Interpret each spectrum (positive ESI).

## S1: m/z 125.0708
56.0499 5 C3H6N+ (loss of C3H3NO)
70.0654 2 C4H8N+ (loss of C2HNO)
79.0543 2
80.0496 4 C5H6N+ (loss of CH3NO)
81.0145 2
82.0652 5 C5H8N+ (loss of HNCO)
83.0604 22 C4H7N2+ (loss of C2H2O)
84.0445 20 C4H6NO+ (loss of C2H3N)
84.0557 9
84.0808 5
84.9597 14
90.0195 2
96.0558 3
96.0807 4
97.0759 7 C5H9N2+ (loss of CO)
102.9703 5
107.0602 16 C6H7N2+ (loss of H2O)
107.0856 2
108.0444 4 C6H6NO+ (loss of NH3)
108.0556 2
108.0805 4
120.9806 2
125.0710 100 precursor
Interpretation: The ion is C6H9N2O+. RT = 149 s

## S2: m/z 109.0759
56.0500 1 C3H6N+ (loss of C3H3N)
68.0498 3 C4H6N+ (loss of C2H3N)
69.0449 1 C3H5N2+ (loss of C3H4)
80.0497 1 C5H6N+ (loss of CH3N)
81.0448 2 C4H5N2+ (loss of C2H4)
82.0653 5 C5H8N+ (loss of HCN)
83.0607 2 C4H7N2+ (loss of C2H2)
87.0040 2
92.0496 1 C6H6N+ (loss of NH3)
93.0447 1 C5H5N2+ (loss of CH4)
93.0574 2 C6H7N+•
93.0697 1
109.0760 100 precursor
Interpretation: The ion is C6H9N2+. RT = 167 s

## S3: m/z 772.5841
52.0447 3
62.0860 3
86.0965 15 C5H12N+
100.1120 22 C6H14N+
159.1801 4
184.0732 100 C5H15NO4P+
192.0036 3
198.0889 32 C6H17NO4P+
208.0276 4
404.0611 3
528.7932 5
575.5044 5 C37H67O4+ (loss of C6H16NO4P)
623.4408 4
Interpretation: The ion is C43H83NO8P+. RT = 248 s

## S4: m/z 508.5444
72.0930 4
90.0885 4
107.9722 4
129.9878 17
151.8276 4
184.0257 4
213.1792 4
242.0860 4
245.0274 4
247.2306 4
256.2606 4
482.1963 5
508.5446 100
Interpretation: Unassigned. RT = 286 s

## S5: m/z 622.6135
82.0653 3
205.1051 2
207.7551 2
229.2485 3
252.2688 11 C17H34N+
264.2683 100 C18H34N+
264.2954 4
265.2723 12
282.2788 5 C18H36NO+
309.9189 3
321.0180 3
484.0811 3
608.0682 3
Interpretation: Head-group and chain ions give ceramide: Cer 18:1;O2/22:0, C40H79NO3, [M+H]+. RT = 297 s

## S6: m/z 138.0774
50.0308 3
57.0452 4 C2H5N2+ (loss of C3H3N3)
69.0451 20 C3H5N2+ (loss of C2H3N3)
70.0403 43
72.9374 4
94.0400 55 C4H4N3+ (loss of CH4N2)
96.0553 13 C4H6N3+ (loss of CH2N2)
96.0808 14
97.0760 9
98.0962 8
111.0922 5
121.0398 61
121.0509 100 C5H5N4+ (loss of NH3)
121.0760 20
123.0914 4
131.9747 4
138.0777 41 precursor
Interpretation: The ion is C5H8N5+. RT = 347 s

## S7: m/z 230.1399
148.0870 38 C8H10N3+ (loss of C4H6N2)
149.0714 5
149.0816 1
184.8891 7
189.1140 6 C10H13N4+ (loss of C2H3N)
211.1269 3
230.1403 100 precursor
Interpretation: C12H16N5+; most likely C12H15N5 as [M+H]+. No structure assigned. RT = 347 s
